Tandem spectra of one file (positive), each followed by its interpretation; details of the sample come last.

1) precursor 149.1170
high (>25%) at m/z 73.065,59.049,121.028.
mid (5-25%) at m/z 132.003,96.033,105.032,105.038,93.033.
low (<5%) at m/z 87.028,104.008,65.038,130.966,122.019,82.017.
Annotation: C7H17O3+; most likely C7H16O3 as [M+H]+. No structure assigned. RT 9.0 min.
Peak formulas, by exact mass: 59.049 C3H7O+ (C4H10O2 lost); 65.038 C5H5+ (C2H12O3 lost); 73.065 C4H9O+ (C3H8O2 lost)
Structure candidates for C7H16O3 [M+H]+, most likely first: 8% 1-(1-methoxypropan-2-yloxy)propan-2-ol, COCC(C)OCC(C)O; 3% 2-(2-methoxypropoxy)propan-1-ol, COC(C)COC(C)CO; 3% 1-(2-methoxypropoxy)propan-2-ol, COC(C)COCC(C)O; 86% none of these

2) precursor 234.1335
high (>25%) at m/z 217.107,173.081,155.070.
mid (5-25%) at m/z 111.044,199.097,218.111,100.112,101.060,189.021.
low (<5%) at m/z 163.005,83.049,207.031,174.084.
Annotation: The ion is C10H20NO5+. RT 9.0 min.
Peak formulas, by exact mass: 101.060 C5H9O2+ (C5H11NO3 lost); 111.044 C6H7O2+ (C4H13NO3 lost); 155.070 C8H11O3+ (C2H9NO2 lost); 173.081 C8H13O4+ (C2H7NO lost); 199.097 C10H15O4+ (H2O + NH3 lost); 217.107 C10H17O5+ (NH3 lost)

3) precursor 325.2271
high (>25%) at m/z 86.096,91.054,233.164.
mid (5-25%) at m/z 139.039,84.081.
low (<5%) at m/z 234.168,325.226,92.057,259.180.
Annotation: The ion is C21H29N2O+. RT 9.1 min.
Peak formulas, by exact mass: 84.081 C5H10N+; 86.096 C5H12N+; 91.054 C7H7+; 233.164 C14H21N2O+ (C7H8 lost); 325.226 C21H29N2O+ (precursor)

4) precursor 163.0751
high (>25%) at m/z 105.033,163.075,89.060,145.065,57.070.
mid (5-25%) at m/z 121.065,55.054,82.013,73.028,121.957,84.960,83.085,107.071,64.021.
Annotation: The ion is C10H11O2+. RT 9.2 min.
Peak formulas, by exact mass: 55.054 C4H7+ (C6H4O2 lost); 73.028 C3H5O2+ (C7H6 lost); 105.033 C7H5O+ (C3H6O lost); 121.065 C8H9O+ (C2H2O lost); 145.065 C10H9O+ (H2O lost); 163.075 C10H11O2+ (precursor)

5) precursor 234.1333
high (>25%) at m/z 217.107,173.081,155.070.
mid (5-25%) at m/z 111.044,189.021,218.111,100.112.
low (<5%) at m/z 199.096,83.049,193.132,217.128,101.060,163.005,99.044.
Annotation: The ion is C10H20NO5+. RT 9.2 min.
Peak formulas, by exact mass: 83.049 C5H7O+ (C5H13NO4 lost); 111.044 C6H7O2+ (C4H13NO3 lost); 155.070 C8H11O3+ (C2H9NO2 lost); 173.081 C8H13O4+ (C2H7NO lost); 199.096 C10H15O4+ (H2O + NH3 lost); 217.107 C10H17O5+ (NH3 lost)

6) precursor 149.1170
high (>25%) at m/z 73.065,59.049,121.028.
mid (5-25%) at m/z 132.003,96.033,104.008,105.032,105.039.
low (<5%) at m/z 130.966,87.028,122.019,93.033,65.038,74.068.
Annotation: C7H17O3+; most likely C7H16O3 as [M+H]+. No structure assigned. RT 9.2 min.
Peak formulas, by exact mass: 59.049 C3H7O+ (C4H10O2 lost); 73.065 C4H9O+ (C3H8O2 lost)
Structure candidates for C7H16O3 [M+H]+, most likely first: 8% 1-(1-methoxypropan-2-yloxy)propan-2-ol, COCC(C)OCC(C)O; 3% 2-(2-methoxypropoxy)propan-1-ol, COC(C)COC(C)CO; 3% 1-(2-methoxypropoxy)propan-2-ol, COC(C)COCC(C)O; 86% none of these

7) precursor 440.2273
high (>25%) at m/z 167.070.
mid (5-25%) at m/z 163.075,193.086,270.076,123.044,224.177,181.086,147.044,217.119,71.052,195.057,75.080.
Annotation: C22H34NO8+; most likely C22H30O8 as [M+NH4]+. No structure assigned. RT 9.3 min.
Peak formulas, by exact mass: 75.080 C4H11O+; 123.044 C7H7O2+; 147.044 C9H7O2+; 163.075 C10H11O2+; 167.070 C9H11O3+; 181.086 C10H13O3+; 193.086 C11H13O3+
Structure candidates for C22H30O8 [M+NH4]+, most likely first: 34% 5,5'-Dimethoxysecoisolariciresinol, COc1cc(CC(CO)C(CO)Cc2cc(OC)c(O)c(OC)c2)cc(OC)c1O; 5% COc1cc(CC(O)C(O)CC(O)CCc2cc(OC)c(O)c(OC)c2)ccc1O; 61% none of these

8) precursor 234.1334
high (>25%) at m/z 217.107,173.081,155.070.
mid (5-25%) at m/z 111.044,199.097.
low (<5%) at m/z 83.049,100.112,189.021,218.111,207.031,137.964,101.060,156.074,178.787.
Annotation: The ion is C10H20NO5+. RT 9.4 min.
Peak formulas, by exact mass: 83.049 C5H7O+ (C5H13NO4 lost); 111.044 C6H7O2+ (C4H13NO3 lost); 155.070 C8H11O3+ (C2H9NO2 lost); 173.081 C8H13O4+ (C2H7NO lost); 199.097 C10H15O4+ (H2O + NH3 lost); 217.107 C10H17O5+ (NH3 lost)

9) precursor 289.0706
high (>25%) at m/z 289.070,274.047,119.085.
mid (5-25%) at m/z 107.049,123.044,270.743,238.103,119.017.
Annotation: C15H13O6+; most likely C15H12O6 as [M+H]+. No structure assigned. Class: Benzopyrans. RT 9.4 min.
Peak formulas, by exact mass: 107.049 C7H7O+ (C8H6O5 lost); 123.044 C7H7O2+ (C8H6O4 lost); 274.047 C14H10O6+•; 289.070 C15H13O6+ (precursor)

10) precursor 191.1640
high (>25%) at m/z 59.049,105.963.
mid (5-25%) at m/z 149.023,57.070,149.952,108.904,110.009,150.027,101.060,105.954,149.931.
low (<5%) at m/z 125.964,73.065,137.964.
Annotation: C10H23O3+; most likely C10H22O3 as [M+H]+. No structure assigned. RT 9.4 min.
Peak formulas, by exact mass: 57.070 C4H9+ (C6H14O3 lost); 59.049 C3H7O+ (C7H16O2 lost); 101.060 C5H9O2+ (C5H14O lost)
Structure candidates for C10H22O3 [M+H]+, most likely first: 20% 1-(1-butoxypropan-2-yloxy)propan-2-ol, CCCCOCC(C)OCC(C)O; 4% 2-(2-butoxypropoxy)propan-1-ol, CCCCOC(C)COC(C)CO; 76% none of these

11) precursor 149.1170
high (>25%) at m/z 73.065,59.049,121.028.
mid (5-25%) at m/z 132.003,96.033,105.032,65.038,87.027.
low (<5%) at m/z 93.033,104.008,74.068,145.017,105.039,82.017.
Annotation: C7H17O3+; most likely C7H16O3 as [M+H]+. No structure assigned. RT 9.4 min.
Peak formulas, by exact mass: 59.049 C3H7O+ (C4H10O2 lost); 65.038 C5H5+ (C2H12O3 lost); 73.065 C4H9O+ (C3H8O2 lost)
Structure candidates for C7H16O3 [M+H]+, most likely first: 8% 1-(1-methoxypropan-2-yloxy)propan-2-ol, COCC(C)OCC(C)O; 3% 2-(2-methoxypropoxy)propan-1-ol, COC(C)COC(C)CO; 3% 1-(2-methoxypropoxy)propan-2-ol, COC(C)COCC(C)O; 86% none of these

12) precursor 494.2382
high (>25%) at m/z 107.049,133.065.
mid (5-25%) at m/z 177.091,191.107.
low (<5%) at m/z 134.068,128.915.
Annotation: [M+NH4]+ of 1,7-bis(4-hydroxyphenyl)-5-[(2R,3R,4S,5S,6R)-3,4,5-trihydroxy-6-(hydroxymethyl)oxan-2-yl]oxyheptan-3-one (C25H32O9); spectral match. O=C(CCc1ccc(O)cc1)CC(CCc1ccc(O)cc1)OC1OC(CO)C(O)C(O)C1O Isomers are not excluded. RT 9.4 min.
Peak formulas, by exact mass: 107.049 C7H7O+; 133.065 C9H9O+; 177.091 C11H13O2+; 191.107 C12H15O2+

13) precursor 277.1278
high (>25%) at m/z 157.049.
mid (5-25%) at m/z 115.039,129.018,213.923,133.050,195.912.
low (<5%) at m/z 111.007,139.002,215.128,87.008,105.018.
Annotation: [M+H]+ of Triethyl citrate (C12H20O7); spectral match. CCOC(=O)CC(O)(CC(=O)OCC)C(=O)OCC. RT 9.4 min.
Peak formulas, by exact mass: 87.008 C3H3O3+ (C9H18O4 lost); 105.018 C3H5O4+ (C9H16O3 lost); 111.007 C5H3O3+ (C7H18O4 lost); 115.039 C5H7O3+ (C7H14O4 lost); 129.018 C5H5O4+ (C7H16O3 lost); 133.050 C5H9O4+ (C7H12O3 lost); 157.049 C7H9O4+ (C5H12O3 lost)

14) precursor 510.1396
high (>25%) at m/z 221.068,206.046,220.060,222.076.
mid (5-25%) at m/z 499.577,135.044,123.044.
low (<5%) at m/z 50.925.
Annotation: No confident match or formula. RT 9.5 min.

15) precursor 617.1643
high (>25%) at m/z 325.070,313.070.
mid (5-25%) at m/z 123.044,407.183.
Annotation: C33H29O12+; most likely C33H28O12 as [M+H]+. No structure assigned. RT 9.5 min.
Peak formulas, by exact mass: 123.044 C7H7O2+; 313.070 C17H13O6+; 325.070 C18H13O6+

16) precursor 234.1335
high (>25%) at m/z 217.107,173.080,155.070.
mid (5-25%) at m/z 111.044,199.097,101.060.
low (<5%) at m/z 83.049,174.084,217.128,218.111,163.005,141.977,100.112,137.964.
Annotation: The ion is C10H20NO5+. RT 9.5 min.
Peak formulas, by exact mass: 83.049 C5H7O+ (C5H13NO4 lost); 101.060 C5H9O2+ (C5H11NO3 lost); 111.044 C6H7O2+ (C4H13NO3 lost); 155.070 C8H11O3+ (C2H9NO2 lost); 173.080 C8H13O4+ (C2H7NO lost); 199.097 C10H15O4+ (H2O + NH3 lost); 217.107 C10H17O5+ (NH3 lost)

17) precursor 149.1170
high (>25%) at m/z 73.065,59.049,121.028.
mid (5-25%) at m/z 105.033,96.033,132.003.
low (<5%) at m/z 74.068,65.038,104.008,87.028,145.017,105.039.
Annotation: C7H17O3+; most likely C7H16O3 as [M+H]+. No structure assigned. RT 9.6 min.
Peak formulas, by exact mass: 59.049 C3H7O+ (C4H10O2 lost); 65.038 C5H5+ (C2H12O3 lost); 73.065 C4H9O+ (C3H8O2 lost)

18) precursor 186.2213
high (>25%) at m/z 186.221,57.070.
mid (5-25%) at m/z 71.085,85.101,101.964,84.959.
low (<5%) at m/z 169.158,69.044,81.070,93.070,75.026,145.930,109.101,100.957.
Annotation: The ion is C12H28N+. RT 9.7 min.
Peak formulas, by exact mass: 57.070 C4H9+ (C8H19N lost); 71.085 C5H11+ (C7H17N lost); 85.101 C6H13+ (C6H15N lost); 186.221 C12H28N+ (precursor)

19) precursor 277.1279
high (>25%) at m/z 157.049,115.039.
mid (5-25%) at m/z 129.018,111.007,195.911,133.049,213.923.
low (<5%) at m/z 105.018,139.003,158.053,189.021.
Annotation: [M+H]+, C12H20O7, CCOC(=O)CC(O)(CC(=O)OCC)C(=O)OCC, Triethyl citrate [level 2]. RT 9.7 min.
Peak formulas, by exact mass: 105.018 C3H5O4+ (C9H16O3 lost); 111.007 C5H3O3+ (C7H18O4 lost); 115.039 C5H7O3+ (C7H14O4 lost); 129.018 C5H5O4+ (C7H16O3 lost); 133.049 C5H9O4+ (C7H12O3 lost); 157.049 C7H9O4+ (C5H12O3 lost)

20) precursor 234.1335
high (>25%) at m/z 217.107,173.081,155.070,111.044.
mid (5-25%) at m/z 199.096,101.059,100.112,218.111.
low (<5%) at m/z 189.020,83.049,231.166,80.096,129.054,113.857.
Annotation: The ion is C10H20NO5+. RT 9.7 min.
Peak formulas, by exact mass: 101.059 C5H9O2+ (C5H11NO3 lost); 111.044 C6H7O2+ (C4H13NO3 lost); 155.070 C8H11O3+ (C2H9NO2 lost); 173.081 C8H13O4+ (C2H7NO lost); 199.096 C10H15O4+ (H2O + NH3 lost); 217.107 C10H17O5+ (NH3 lost)

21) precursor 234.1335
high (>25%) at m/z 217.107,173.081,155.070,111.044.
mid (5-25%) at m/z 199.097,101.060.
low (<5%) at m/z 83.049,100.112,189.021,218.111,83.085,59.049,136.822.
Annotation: The ion is C10H20NO5+. RT 9.9 min.
Peak formulas, by exact mass: 83.049 C5H7O+ (C5H13NO4 lost); 101.060 C5H9O2+ (C5H11NO3 lost); 111.044 C6H7O2+ (C4H13NO3 lost); 155.070 C8H11O3+ (C2H9NO2 lost); 173.081 C8H13O4+ (C2H7NO lost); 199.097 C10H15O4+ (H2O + NH3 lost); 217.107 C10H17O5+ (NH3 lost)

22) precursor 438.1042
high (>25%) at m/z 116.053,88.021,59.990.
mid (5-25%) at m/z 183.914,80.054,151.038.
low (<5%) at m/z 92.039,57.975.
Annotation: No confident match or formula. RT 9.9 min.

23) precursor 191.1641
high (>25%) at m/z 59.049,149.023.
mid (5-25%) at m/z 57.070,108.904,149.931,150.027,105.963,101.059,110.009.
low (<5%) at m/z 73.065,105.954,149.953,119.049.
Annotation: C10H23O3+; most likely C10H22O3 as [M+H]+. No structure assigned. Class: Organooxygen compounds. RT 9.9 min.
Peak formulas, by exact mass: 57.070 C4H9+ (C6H14O3 lost); 59.049 C3H7O+ (C7H16O2 lost); 101.059 C5H9O2+ (C5H14O lost)
Structure candidates for C10H22O3 [M+H]+, most likely first: 17% 1-(1-butoxypropan-2-yloxy)propan-2-ol, CCCCOCC(C)OCC(C)O; 3% 3-(3-butoxypropoxy)propan-1-ol, CCCCOCCCOCCCO (in silico); 80% none of these

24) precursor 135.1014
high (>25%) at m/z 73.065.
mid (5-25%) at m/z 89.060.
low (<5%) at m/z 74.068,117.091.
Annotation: The ion is C6H15O3+. Class: Organooxygen compounds. RT 10.0 min.
Peak formulas, by exact mass: 73.065 C4H9O+ (C2H6O2 lost); 89.060 C4H9O2+ (C2H6O lost)

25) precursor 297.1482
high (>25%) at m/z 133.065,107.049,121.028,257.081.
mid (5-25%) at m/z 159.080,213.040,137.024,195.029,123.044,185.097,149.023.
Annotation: C19H21O3+; most likely C19H20O3 as [M+H]+. No structure assigned. RT 10.0 min.
Peak formulas, by exact mass: 107.049 C7H7O+ (C12H14O2 lost); 121.028 C7H5O2+ (C12H16O lost); 123.044 C7H7O2+ (C12H14O lost); 133.065 C9H9O+ (C10H12O2 lost); 137.024 C7H5O3+ (C12H16 lost); 149.023 C8H5O3+ (C11H16 lost); 159.080 C11H11O+ (C8H10O2 lost); 185.097 C13H13O+ (C6H8O2 lost)

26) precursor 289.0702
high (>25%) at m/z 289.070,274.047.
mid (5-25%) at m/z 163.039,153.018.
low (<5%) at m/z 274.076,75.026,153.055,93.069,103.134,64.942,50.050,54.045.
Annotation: C15H13O6+; most likely C15H12O6 as [M+H]+. No structure assigned. RT 10.0 min.
Peak formulas, by exact mass: 93.069 C7H9+ (C8H4O6 lost); 153.018 C7H5O4+ (C8H8O2 lost); 153.055 C8H9O3+ (C7H4O3 lost); 163.039 C9H7O3+ (C6H6O3 lost); 274.047 C14H10O6+•; 289.070 C15H13O6+ (precursor)

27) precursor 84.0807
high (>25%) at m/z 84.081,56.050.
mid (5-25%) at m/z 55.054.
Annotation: The ion is C5H10N+. RT 10.0 min.
Peak formulas, by exact mass: 55.054 C4H7+ (CH3N lost); 56.050 C3H6N+ (C2H4 lost); 84.081 C5H10N+ (precursor)

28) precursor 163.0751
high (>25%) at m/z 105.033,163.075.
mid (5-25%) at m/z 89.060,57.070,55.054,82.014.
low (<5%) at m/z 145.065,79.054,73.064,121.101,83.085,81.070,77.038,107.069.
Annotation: The ion is C10H11O2+. Possibly formed in the source. RT 10.0 min.
Peak formulas, by exact mass: 55.054 C4H7+ (C6H4O2 lost); 105.033 C7H5O+ (C3H6O lost); 145.065 C10H9O+ (H2O lost); 163.075 C10H11O2+ (precursor)

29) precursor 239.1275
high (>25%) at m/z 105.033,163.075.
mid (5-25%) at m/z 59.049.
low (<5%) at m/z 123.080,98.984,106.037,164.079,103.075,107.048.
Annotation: C13H19O4+; most likely C13H18O4 as [M+H]+. No structure assigned. RT 10.1 min.
Peak formulas, by exact mass: 59.049 C3H7O+ (C10H12O3 lost); 105.033 C7H5O+ (C6H14O3 lost); 163.075 C10H11O2+ (C3H8O2 lost)
Structure candidates for C13H18O4 [M+H]+, most likely first: 14% 2-[2-(2-methoxyethoxy)ethoxy]-1-phenylethanone, COCCOCCOCC(=O)c1ccccc1; 9% 1-(2-hydroxypropoxy)propan-2-yl benzoate, CC(O)COCC(C)OC(=O)c1ccccc1; 77% none of these

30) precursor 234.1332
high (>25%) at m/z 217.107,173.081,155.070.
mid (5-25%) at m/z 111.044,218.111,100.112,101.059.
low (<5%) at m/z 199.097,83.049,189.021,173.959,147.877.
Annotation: The ion is C10H20NO5+. RT 10.1 min.
Peak formulas, by exact mass: 101.059 C5H9O2+ (C5H11NO3 lost); 111.044 C6H7O2+ (C4H13NO3 lost); 155.070 C8H11O3+ (C2H9NO2 lost); 173.081 C8H13O4+ (C2H7NO lost); 199.097 C10H15O4+ (H2O + NH3 lost); 217.107 C10H17O5+ (NH3 lost)

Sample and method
Organisms in the study include: Aspergillaceae sp., Meruliaceae sp.
Instrument: Q Exactive Plus
Study design: Thirty wood species were naturally inoculated, wetted and held at high humidity to study microbial growth. Ethanol swab extracts of the microbial growth (SE) and methanol/water extracts of unwetted wood shavings (WS) were analysed by LC-MS/MS to relate wood chemistry to microbial growth.
Extract: ethanol swab extract
Method: reverse phase LC-MS/MS, Q Exactive Plus
Material: surface swab of wetted wood coupon (microbial growth)
Data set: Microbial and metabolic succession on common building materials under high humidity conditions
